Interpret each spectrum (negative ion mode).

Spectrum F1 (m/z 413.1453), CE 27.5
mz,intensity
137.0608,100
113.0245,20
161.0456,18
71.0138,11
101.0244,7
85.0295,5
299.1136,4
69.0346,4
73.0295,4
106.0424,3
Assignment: Ion C19H25O10-, likely [M-H]- of C19H26O10; structure open. Estimated probability 0.75.
Fragment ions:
- 71.0138 C3H3O2-
- 85.0295 C4H5O2-
- 101.0244 C4H5O3-
- 113.0245 C5H5O3-
- 137.0608 C8H9O2-
- 161.0456 C6H9O5-
- 299.1136 C14H19O7-

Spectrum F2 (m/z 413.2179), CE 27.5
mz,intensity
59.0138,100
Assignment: Ion formula C21H33O8-; adduct and structure open. Estimated probability 1.00.
Fragment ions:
- 59.0138 C2H3O2-

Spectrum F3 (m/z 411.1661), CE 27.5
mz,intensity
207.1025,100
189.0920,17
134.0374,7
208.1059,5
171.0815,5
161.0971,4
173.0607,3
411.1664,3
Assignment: Ion formula probably C20H27O9-. Estimated probability 0.87.
Fragment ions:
- 171.0815 C12H11O-
- 189.0920 C12H13O2-
- 207.1025 C12H15O3-
- 411.1664 C20H27O9- precursor

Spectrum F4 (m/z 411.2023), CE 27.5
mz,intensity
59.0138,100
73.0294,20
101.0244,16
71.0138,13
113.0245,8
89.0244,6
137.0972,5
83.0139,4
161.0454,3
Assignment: Ion C21H31O8-, likely [M-H]- of C21H32O8; structure open. Estimated probability 0.97.
Structure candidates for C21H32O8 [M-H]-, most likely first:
- CC(=O)OCC1OC(OC(C)C=CC2C(C)=CC(=O)CC2(C)C)C(O)C(O)C1O (29%)
- CC(=O)OC1C(OC(C)C=CC2C(C)=CC(=O)CC2(C)C)OC(CO)C(O)C1O (in silico) (3%)
- other (68%)
Fragment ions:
- 59.0138 C2H3O2-
- 71.0138 C3H3O2-
- 73.0294 C3H5O2-
- 83.0139 C4H3O2-
- 89.0244 C3H5O3-
- 101.0244 C4H5O3-
- 113.0245 C5H5O3-
- 137.0972 C9H13O-

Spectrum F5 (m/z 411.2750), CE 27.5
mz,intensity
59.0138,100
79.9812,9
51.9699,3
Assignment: Ion C23H39O6-, likely [M-H]- of C23H40O6; structure open. Estimated probability 0.90.
Fragment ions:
- 59.0138 C2H3O2-

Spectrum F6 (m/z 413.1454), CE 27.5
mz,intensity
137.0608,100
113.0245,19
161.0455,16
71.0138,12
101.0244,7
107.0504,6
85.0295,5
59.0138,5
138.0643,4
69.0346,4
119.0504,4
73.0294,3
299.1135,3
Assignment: Ion C19H25O10-, likely [M-H]- of C19H26O10; structure open. Estimated probability 0.75.
Fragment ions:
- 59.0138 C2H3O2-
- 71.0138 C3H3O2-
- 85.0295 C4H5O2-
- 101.0244 C4H5O3-
- 107.0504 C7H7O-
- 113.0245 C5H5O3-
- 137.0608 C8H9O2-
- 161.0455 C6H9O5-

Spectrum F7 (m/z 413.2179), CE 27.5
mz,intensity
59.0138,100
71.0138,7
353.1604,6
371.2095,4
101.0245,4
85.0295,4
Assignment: Ion formula C21H33O8-; adduct and structure open. Estimated probability 1.00.
Fragment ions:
- 59.0138 C2H3O2-
- 71.0138 C3H3O2-
- 353.1604 C18H25O7- (C3H8O lost)

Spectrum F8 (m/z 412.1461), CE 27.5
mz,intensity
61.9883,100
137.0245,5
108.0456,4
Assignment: Level 4: C15H26NO12-.
Fragment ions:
- 108.0456 C6H6NO-
- 137.0245 C7H5O3-

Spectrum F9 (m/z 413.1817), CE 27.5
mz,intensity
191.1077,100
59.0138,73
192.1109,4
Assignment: Ion formula probably C20H29O9-. Estimated probability 0.83.
Fragment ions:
- 59.0138 C2H3O2-
- 191.1077 C12H15O2-

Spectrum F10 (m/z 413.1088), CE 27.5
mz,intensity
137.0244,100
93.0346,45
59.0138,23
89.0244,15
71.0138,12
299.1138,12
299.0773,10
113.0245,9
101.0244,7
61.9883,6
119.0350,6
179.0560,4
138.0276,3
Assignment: Ion C18H21O11-, likely [M-H]- of C18H22O11; structure open. Estimated probability 0.88.
Fragment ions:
- 59.0138 C2H3O2-
- 71.0138 C3H3O2-
- 89.0244 C3H5O3-
- 93.0346 C6H5O-
- 101.0244 C4H5O3-
- 113.0245 C5H5O3-
- 119.0350 C4H7O4-
- 137.0244 C7H5O3-
- 179.0560 C6H11O6-
- 299.0773 C13H15O8-
- 299.1138 C14H19O7-

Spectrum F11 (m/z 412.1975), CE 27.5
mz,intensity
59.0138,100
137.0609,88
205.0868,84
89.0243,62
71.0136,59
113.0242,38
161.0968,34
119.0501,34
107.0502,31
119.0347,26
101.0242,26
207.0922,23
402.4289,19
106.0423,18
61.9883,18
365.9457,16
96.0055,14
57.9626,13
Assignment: Ion formula C20H30NO8-; adduct and structure open. Estimated probability 0.92.
Fragment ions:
- 59.0138 C2H3O2-
- 71.0136 C3H3O2-
- 89.0243 C3H5O3-
- 101.0242 C4H5O3-
- 106.0423 C7H6O-•
- 107.0502 C7H7O-
- 113.0242 C5H5O3-
- 119.0347 C4H7O4-
- 119.0501 C8H7O-
- 137.0609 C8H9O2-
- 161.0968 C11H13O-
- 205.0868 C12H13O3-

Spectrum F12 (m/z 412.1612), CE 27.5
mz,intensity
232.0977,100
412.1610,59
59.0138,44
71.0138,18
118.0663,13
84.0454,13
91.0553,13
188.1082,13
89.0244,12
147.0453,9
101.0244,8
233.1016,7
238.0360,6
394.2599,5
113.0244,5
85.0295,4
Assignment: Ion C19H26NO9-, likely [M-H]- of C19H27NO9; structure open. Estimated probability 0.99.
Structure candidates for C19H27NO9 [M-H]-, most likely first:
- CC(COC1OC(CO)C(O)C(O)C1O)C(=O)NC(Cc1ccccc1)C(=O)O (in silico) (13%)
- CC(C)(OC1OC(CO)C(O)C(O)C1O)C(=O)NC(Cc1ccccc1)C(=O)O (in silico) (4%)
- other (83%)
Fragment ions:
- 59.0138 C2H3O2-
- 71.0138 C3H3O2-
- 84.0454 C4H6NO-
- 85.0295 C4H5O2-
- 89.0244 C3H5O3-
- 91.0553 C7H7-
- 101.0244 C4H5O3-
- 113.0244 C5H5O3-
- 118.0663 C8H8N-
- 147.0453 C9H7O2-
- 188.1082 C12H14NO-
- 232.0977 C13H14NO3-
- 238.0360 C10H8NO6-
- 412.1610 C19H26NO9- precursor

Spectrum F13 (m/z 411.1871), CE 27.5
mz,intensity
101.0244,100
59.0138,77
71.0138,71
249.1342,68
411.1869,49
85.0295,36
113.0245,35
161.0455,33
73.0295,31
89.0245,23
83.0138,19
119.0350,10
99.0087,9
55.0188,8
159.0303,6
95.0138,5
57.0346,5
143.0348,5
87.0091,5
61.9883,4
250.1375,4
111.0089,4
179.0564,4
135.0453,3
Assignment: Ion formula C17H31O11-; adduct and structure open. Estimated probability 1.00.
Fragment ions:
- 55.0188 C3H3O-
- 57.0346 C3H5O-
- 59.0138 C2H3O2-
- 71.0138 C3H3O2-
- 73.0295 C3H5O2-
- 83.0138 C4H3O2-
- 85.0295 C4H5O2-
- 87.0091 C3H3O3-
- 89.0245 C3H5O3-
- 95.0138 C5H3O2-
- 99.0087 C4H3O3-
- 101.0244 C4H5O3-
- 113.0245 C5H5O3-
- 119.0350 C4H7O4-
- 143.0348 C6H7O4-
- 159.0303 C6H7O5-
- 161.0455 C6H9O5-
- 249.1342 C11H21O6-
- 411.1869 C17H31O11- precursor

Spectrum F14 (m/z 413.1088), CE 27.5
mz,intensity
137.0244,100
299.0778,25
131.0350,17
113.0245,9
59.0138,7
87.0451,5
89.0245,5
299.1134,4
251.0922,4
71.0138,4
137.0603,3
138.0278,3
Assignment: Ion C18H21O11-, likely [M-H]- of C18H22O11; structure open. Estimated probability 0.85.
Fragment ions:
- 59.0138 C2H3O2-
- 87.0451 C4H7O2-
- 89.0245 C3H5O3-
- 113.0245 C5H5O3-
- 131.0350 C5H7O4-
- 137.0244 C7H5O3-
- 299.0778 C13H15O8-
- 299.1134 C14H19O7-

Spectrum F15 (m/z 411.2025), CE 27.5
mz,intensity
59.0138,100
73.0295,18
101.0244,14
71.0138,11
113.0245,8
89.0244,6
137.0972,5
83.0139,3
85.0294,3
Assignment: Ion C21H31O8-, likely [M-H]- of C21H32O8; structure open. Estimated probability 0.97.
Structure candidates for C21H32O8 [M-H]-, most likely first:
- CC(=O)OCC1OC(OC(C)C=CC2C(C)=CC(=O)CC2(C)C)C(O)C(O)C1O (29%)
- CC(=O)OC1C(OC(C)C=CC2C(C)=CC(=O)CC2(C)C)OC(CO)C(O)C1O (in silico) (3%)
- other (68%)
Fragment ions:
- 59.0138 C2H3O2-
- 71.0138 C3H3O2-
- 73.0295 C3H5O2-
- 89.0244 C3H5O3-
- 101.0244 C4H5O3-
- 113.0245 C5H5O3-
- 137.0972 C9H13O-

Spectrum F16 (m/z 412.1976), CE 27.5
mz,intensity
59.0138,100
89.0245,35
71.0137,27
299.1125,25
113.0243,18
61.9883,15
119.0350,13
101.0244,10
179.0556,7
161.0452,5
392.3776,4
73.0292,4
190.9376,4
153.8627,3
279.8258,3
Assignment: Ion formula C20H30NO8-; adduct and structure open. Estimated probability 0.95.
Fragment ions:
- 59.0138 C2H3O2-
- 71.0137 C3H3O2-
- 89.0245 C3H5O3-
- 101.0244 C4H5O3-
- 113.0243 C5H5O3-
- 119.0350 C4H7O4-
- 161.0452 C6H9O5-
- 179.0556 C6H11O6-

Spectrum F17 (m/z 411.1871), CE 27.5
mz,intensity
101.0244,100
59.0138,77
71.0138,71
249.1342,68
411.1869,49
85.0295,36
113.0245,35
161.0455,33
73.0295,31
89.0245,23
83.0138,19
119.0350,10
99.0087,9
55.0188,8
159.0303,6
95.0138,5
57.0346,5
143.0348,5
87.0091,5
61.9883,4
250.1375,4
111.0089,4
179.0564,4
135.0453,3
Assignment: Ion formula C17H31O11-; adduct and structure open. Likely class: Fatty Acyls. Estimated probability 1.00.
Fragment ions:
- 55.0188 C3H3O-
- 57.0346 C3H5O-
- 59.0138 C2H3O2-
- 71.0138 C3H3O2-
- 73.0295 C3H5O2-
- 83.0138 C4H3O2-
- 85.0295 C4H5O2-
- 87.0091 C3H3O3-
- 89.0245 C3H5O3-
- 95.0138 C5H3O2-
- 99.0087 C4H3O3-
- 101.0244 C4H5O3-
- 113.0245 C5H5O3-
- 119.0350 C4H7O4-
- 143.0348 C6H7O4-
- 159.0303 C6H7O5-
- 161.0455 C6H9O5-
- 249.1342 C11H21O6-
- 411.1869 C17H31O11- precursor

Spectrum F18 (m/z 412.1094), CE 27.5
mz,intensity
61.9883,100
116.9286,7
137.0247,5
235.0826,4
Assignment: Formula only (level 4): ion C14H22NO13-; adduct uncertain.
Fragment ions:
- 137.0247 C7H5O3-

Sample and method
Species named by the depositors: Stemona japonica
Mass spectrometer: Q Exactive
Project: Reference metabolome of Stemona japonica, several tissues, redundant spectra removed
